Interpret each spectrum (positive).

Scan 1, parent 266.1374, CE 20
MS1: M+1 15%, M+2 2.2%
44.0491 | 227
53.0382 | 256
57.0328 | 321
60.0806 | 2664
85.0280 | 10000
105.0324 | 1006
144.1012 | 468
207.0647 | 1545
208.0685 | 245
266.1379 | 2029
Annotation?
Composition C14H20NO4+; not identified further. Estimated probability 0.99. Eluted at 6.5 min.
Annotated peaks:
60.0806: C3H10N+
85.0280: C4H5O2+
105.0324: C7H5O+
144.1012: C7H14NO2+
207.0647: C11H11O4+ loss of C3H9N
266.1379: C14H20NO4+ precursor

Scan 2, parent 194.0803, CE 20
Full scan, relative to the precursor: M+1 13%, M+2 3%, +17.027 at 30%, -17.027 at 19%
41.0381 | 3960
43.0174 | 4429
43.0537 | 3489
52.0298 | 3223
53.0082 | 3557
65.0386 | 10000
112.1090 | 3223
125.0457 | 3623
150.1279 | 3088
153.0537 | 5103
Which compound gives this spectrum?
Composition C10H12NO3+; not identified further. Estimated probability 0.91. Eluted at 6.5 min.
Annotated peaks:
41.0381: C3H5+
43.0174: C2H3O+
43.0537: C3H7+
65.0386: C5H5+
125.0457: C6H7NO2+•
153.0537: C8H9O3+ loss of C2H3N
Chance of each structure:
methyl 3-hydroxytyrosinate, COC(=O)C(N)Cc1ccc(O)c(O)c1 as [M+H-H2O]+ 11%
Phenylacetylglycine, O=C(O)CNC(=O)Cc1ccccc1 as [M+H]+ 5%
not listed 84%

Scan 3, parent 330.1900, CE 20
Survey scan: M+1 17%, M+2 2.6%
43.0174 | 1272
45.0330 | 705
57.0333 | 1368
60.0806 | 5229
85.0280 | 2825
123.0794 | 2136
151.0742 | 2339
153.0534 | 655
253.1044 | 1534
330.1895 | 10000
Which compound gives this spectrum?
acylcarnitine; CAR 9:2;O2; C16H27NO6; [M+H]+. Eluted at 6.5 min.
Annotated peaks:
43.0174: C2H3O+
45.0330: C2H5O+
57.0333: C3H5O+
60.0806: C3H10N+
85.0280: C4H5O2+
123.0794: C8H11O+
151.0742: C9H11O2+
153.0534: C8H9O3+
330.1895: C16H28NO6+ precursor

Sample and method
Source: Homo sapiens
Mass spectrometer: Bruker TIMS tof MS
Preparation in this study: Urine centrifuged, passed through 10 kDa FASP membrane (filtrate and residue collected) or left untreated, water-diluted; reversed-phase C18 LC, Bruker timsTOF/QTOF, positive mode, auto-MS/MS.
Material: urine
Extract: FASP residue (concentrate)
Run details: chromatography: Reversed phase; Bruker Intensity Solo 1.8 C18-2 (2.1 × 100 mm 1.8 μm 90 Å)
Data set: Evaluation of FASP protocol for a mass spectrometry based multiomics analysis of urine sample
